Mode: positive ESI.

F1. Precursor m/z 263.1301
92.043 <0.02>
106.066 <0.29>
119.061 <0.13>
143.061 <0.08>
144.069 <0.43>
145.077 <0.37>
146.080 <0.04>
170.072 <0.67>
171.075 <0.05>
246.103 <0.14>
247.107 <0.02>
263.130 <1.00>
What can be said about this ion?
Peaks explained: 170.072 C10H8N3+, 145.077 C9H9N2+, 106.066 C7H8N+. Ion C16H15N4+, likely [M+H]+ of C16H14N4; structure open. Retention 522 s.

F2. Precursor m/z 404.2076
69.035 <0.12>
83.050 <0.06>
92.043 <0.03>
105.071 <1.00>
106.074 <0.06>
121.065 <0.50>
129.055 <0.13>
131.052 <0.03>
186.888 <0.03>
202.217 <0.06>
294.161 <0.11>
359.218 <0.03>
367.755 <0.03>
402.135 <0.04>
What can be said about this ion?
Peaks explained: 121.065 C8H9O+, 105.071 C8H9+. Ion C22H30NO6+, likely [M+NH4]+ of C22H26O6; structure open. Retention 559 s.
Possible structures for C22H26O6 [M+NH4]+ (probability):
- Cc1ccc(C2OC3COC(c4ccc(C)cc4)OC3C(C(O)CO)O2)cc1 (0.47)
- Cc1ccc(C2OCC(C(O)C(O)C3COC(c4ccc(C)cc4)O3)O2)cc1 (0.09)
- Cc1ccccc1C1OC2COC(c3ccccc3C)OC2C(C(O)CO)O1 (0.04)
- Cc1ccc(C2OCC(C3OC(c4ccc(C)cc4)OC3C(O)CO)O2)cc1 (0.03)
- something else (0.37)

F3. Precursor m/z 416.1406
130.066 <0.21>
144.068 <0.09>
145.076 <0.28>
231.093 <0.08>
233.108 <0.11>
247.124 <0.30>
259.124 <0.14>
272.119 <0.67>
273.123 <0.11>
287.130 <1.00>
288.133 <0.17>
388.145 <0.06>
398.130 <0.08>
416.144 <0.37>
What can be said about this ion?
Peaks explained: 145.076 C9H9N2+, 130.066 C9H8N+. Formula C17H15F2N9O2 ([M+H]+), rings plus double bonds: 14. No structure assigned. Retention 564 s.

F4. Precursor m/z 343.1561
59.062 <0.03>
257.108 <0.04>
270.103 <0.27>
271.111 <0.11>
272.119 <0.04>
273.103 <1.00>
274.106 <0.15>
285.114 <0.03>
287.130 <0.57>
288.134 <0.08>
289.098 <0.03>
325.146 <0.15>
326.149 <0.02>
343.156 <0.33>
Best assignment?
Main product ions: 325.146 C21H17N4+, 287.130 C18H15N4+, 273.103 C18H13N2O+, 272.119 C18H14N3+, 270.103 C18H12N3+, 257.108 C18H13N2+. Formula C21H18N4O ([M+H]+), rings plus double bonds: 15. No structure assigned. Retention 581 s.

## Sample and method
Sample origin: Homo sapiens
Acquired on: Q Exactive
This injection: material: cultured cells
Title: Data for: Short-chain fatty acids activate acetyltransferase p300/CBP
